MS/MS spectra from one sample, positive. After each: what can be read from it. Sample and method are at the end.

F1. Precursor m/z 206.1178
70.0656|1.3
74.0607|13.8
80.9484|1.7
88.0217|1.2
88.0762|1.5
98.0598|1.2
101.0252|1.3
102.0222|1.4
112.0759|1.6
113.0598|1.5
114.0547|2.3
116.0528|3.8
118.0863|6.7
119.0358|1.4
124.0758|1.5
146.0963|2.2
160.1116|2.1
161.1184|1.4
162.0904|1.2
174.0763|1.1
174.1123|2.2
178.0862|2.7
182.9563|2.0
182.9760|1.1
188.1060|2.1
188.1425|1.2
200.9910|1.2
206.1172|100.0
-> Composition C12H16NO2+; not identified further. Estimated probability 0.93. Observed at 1.0 min.

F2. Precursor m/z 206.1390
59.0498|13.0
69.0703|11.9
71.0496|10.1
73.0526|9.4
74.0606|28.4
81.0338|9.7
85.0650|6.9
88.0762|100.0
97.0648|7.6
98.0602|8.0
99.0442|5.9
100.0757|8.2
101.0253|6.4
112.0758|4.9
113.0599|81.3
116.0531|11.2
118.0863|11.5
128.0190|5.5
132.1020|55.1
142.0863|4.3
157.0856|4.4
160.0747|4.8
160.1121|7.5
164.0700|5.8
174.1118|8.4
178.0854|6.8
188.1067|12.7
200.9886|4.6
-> Composition C9H20NO4+; not identified further. Estimated probability 0.99. Observed at 0.9 min.

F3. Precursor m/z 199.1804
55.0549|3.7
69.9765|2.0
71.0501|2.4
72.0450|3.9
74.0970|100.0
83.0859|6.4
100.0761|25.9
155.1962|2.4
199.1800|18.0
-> Likely formula C11H22N2O ([M+H]+, ion C11H23N2O+). Estimated probability 0.96. Observed at 0.1 min.
Structure candidates for C11H22N2O [M+H]+, most likely first: 3-cyclohexyl-1,1-diethylurea, CCN(CC)C(=O)NC1CCCCC1: 20%; something else: 80%

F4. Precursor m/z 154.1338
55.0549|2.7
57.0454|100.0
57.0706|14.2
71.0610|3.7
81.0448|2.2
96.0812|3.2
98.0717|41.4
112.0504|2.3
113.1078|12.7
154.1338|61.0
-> Main product ions: 113.1078 C6H13N2+, 98.0717 C4H8N3+, 57.0706 C4H9+, 57.0454 C2H5N2+. Likely formula C8H15N3 ([M+H]+, ion C8H16N3+). Estimated probability 0.90. Observed at 0.3 min.

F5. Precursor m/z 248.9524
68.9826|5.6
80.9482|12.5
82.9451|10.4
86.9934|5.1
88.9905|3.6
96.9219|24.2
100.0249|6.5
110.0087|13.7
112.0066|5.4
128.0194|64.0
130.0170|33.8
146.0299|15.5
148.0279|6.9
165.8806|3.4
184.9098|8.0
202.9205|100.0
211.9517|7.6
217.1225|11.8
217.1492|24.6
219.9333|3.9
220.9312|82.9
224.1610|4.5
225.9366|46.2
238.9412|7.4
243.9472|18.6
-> Unknown. Observed at 0.7 min.

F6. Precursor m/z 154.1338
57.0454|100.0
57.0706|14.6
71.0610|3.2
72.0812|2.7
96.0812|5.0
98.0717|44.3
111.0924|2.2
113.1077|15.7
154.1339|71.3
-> Likely formula C8H15N3 ([M+H]+, ion C8H16N3+). Estimated probability 0.91. Observed at 0.1 min.

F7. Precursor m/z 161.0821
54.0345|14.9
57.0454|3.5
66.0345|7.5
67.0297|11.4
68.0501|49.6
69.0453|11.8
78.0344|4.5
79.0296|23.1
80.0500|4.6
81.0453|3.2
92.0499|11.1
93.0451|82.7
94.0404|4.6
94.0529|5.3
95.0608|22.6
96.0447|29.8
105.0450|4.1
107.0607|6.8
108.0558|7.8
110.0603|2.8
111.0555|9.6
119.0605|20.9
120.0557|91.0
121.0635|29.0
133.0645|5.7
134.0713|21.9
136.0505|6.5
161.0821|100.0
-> Composition C8H9N4+; not identified further. Estimated probability 1.00. Observed at 0.2 min.

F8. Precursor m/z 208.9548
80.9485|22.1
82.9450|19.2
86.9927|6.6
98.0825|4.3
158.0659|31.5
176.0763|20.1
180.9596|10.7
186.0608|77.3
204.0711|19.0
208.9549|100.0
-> No annotation. Observed at 0.6 min.

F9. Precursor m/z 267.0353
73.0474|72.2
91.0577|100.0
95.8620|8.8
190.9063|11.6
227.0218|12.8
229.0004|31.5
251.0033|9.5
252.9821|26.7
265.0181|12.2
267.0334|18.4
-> No annotation. Observed at 0.1 min.

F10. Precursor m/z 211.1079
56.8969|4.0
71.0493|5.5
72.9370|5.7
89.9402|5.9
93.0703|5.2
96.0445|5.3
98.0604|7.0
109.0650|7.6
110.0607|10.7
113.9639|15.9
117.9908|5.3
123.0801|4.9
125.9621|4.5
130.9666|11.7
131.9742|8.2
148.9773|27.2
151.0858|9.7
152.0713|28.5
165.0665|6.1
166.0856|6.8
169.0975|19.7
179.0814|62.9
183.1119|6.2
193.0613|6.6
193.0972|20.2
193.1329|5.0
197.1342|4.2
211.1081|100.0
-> Composition C10H15N2O3+; not identified further. Estimated probability 0.98. Observed at 1.1 min.

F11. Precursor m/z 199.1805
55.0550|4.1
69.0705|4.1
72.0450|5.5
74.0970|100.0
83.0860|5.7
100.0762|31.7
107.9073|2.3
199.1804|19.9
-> Likely formula C11H22N2O ([M+H]+, ion C11H23N2O+). Likely class: Organic carbonic acids and derivatives. Estimated probability 0.96. Observed at 0.2 min.
Structure candidates for C11H22N2O [M+H]+, most likely first: 3-cyclohexyl-1,1-diethylurea, CCN(CC)C(=O)NC1CCCCC1: 20%; something else: 80%

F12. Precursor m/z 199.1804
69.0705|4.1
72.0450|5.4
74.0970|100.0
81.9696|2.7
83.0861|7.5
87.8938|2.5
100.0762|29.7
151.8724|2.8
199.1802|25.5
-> Assigned ions: 100.0762 C5H10NO+, 83.0861 C6H11+, 74.0970 C4H12N+, 72.0450 C3H6NO+, 69.0705 C5H9+. Likely formula C11H22N2O ([M+H]+, ion C11H23N2O+). Estimated probability 0.96. Observed at 0.3 min.
Structure candidates for C11H22N2O [M+H]+, most likely first: 3-cyclohexyl-1,1-diethylurea, CCN(CC)C(=O)NC1CCCCC1: 20%; something else: 80%

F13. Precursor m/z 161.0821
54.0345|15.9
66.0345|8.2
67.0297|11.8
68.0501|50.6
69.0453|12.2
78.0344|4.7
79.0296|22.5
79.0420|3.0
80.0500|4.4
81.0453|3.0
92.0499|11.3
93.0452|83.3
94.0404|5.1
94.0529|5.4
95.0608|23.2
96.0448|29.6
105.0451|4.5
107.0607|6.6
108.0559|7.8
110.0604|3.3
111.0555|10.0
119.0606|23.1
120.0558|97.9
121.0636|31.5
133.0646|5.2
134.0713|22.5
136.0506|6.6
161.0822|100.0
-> Composition C8H9N4+; not identified further. Estimated probability 1.00. Observed at 0.1 min.

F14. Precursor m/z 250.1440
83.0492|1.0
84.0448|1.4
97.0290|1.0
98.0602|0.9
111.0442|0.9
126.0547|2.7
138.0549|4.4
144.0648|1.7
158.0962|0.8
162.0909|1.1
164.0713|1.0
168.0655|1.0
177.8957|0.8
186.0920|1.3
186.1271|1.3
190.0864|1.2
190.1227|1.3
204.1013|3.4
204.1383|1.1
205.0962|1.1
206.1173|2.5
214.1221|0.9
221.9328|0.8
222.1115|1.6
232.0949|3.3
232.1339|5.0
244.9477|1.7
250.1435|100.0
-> Fragments: 232.1339 C14H18NO2+, 206.1173 C12H16NO2+, 138.0549 C7H8NO2+, 126.0547 C6H8NO2+. Composition C14H20NO3+; not identified further. Estimated probability 0.95. Observed at 0.9 min.

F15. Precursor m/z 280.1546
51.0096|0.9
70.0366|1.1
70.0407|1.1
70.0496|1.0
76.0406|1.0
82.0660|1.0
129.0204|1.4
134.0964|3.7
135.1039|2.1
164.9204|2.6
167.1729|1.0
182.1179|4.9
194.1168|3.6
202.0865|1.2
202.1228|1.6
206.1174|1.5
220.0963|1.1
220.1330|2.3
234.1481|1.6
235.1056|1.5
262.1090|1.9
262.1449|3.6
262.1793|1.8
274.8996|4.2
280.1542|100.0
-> Peaks explained: 262.1449 C15H20NO3+, 182.1179 C10H16NO2+, 134.0964 C9H12N+. Composition C15H22NO4+; not identified further. Estimated probability 0.92. Observed at 1.1 min.

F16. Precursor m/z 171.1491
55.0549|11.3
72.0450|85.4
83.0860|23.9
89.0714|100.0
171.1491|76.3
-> Assigned ions: 89.0714 C3H9N2O+, 72.0450 C3H6NO+. Likely formula C9H18N2O ([M+H]+, ion C9H19N2O+). Estimated probability 0.91. Observed at 0.2 min.
Structure candidates for C9H18N2O [M+H]+, most likely first: 3-Cyclohexyl-1,1-dimethylurea, CN(C)C(=O)NC1CCCCC1: 14%; something else: 86%

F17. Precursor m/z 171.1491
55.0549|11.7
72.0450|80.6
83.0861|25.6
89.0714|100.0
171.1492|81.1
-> Likely formula C9H18N2O ([M+H]+, ion C9H19N2O+). Estimated probability 0.90. Observed at 0.2 min.
Structure candidates for C9H18N2O [M+H]+, most likely first: 3-Cyclohexyl-1,1-dimethylurea, CN(C)C(=O)NC1CCCCC1: 14%; something else: 86%

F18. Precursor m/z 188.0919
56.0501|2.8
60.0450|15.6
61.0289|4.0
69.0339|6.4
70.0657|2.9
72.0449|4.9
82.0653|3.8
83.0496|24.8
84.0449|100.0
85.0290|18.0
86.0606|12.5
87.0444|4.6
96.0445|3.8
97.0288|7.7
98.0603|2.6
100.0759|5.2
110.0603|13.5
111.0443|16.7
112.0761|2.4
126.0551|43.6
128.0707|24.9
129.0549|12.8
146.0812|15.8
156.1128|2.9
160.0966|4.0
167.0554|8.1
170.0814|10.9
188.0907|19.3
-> Fragment formulas: 128.0707 C6H10NO2+, 126.0551 C6H8NO2+, 111.0443 C6H7O2+, 85.0290 C4H5O2+, 84.0449 C4H6NO+, 83.0496 C5H7O+. Composition C8H14NO4+; not identified further. Estimated probability 1.00. Observed at 1.0 min.

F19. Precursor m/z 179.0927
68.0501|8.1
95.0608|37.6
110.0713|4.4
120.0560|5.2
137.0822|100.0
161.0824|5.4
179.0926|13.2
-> Composition C8H11N4O+; not identified further. Estimated probability 1.00. Observed at 0.1 min.

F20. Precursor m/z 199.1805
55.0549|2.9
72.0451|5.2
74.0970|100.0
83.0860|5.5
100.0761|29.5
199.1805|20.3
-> Likely formula C11H22N2O ([M+H]+, ion C11H23N2O+). Likely class: Organic carbonic acids and derivatives. Estimated probability 0.96. Observed at 0.4 min.
Structure candidates for C11H22N2O [M+H]+, most likely first: 3-cyclohexyl-1,1-diethylurea, CCN(CC)C(=O)NC1CCCCC1: 20%; something else: 80%

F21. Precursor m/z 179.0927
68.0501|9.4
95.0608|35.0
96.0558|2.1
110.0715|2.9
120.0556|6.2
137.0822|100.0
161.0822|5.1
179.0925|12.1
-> Assigned ions: 137.0822 C6H9N4+, 95.0608 C5H7N2+, 68.0501 C4H6N+. Composition C8H11N4O+; not identified further. Estimated probability 1.00. Observed at 0.2 min.

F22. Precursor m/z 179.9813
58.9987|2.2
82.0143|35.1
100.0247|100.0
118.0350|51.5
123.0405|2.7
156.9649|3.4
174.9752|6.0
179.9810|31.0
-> No confident match or formula. Observed at 0.8 min.

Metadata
Source given for the study: environmental samples
Acquired on: Q Exactive
Sample: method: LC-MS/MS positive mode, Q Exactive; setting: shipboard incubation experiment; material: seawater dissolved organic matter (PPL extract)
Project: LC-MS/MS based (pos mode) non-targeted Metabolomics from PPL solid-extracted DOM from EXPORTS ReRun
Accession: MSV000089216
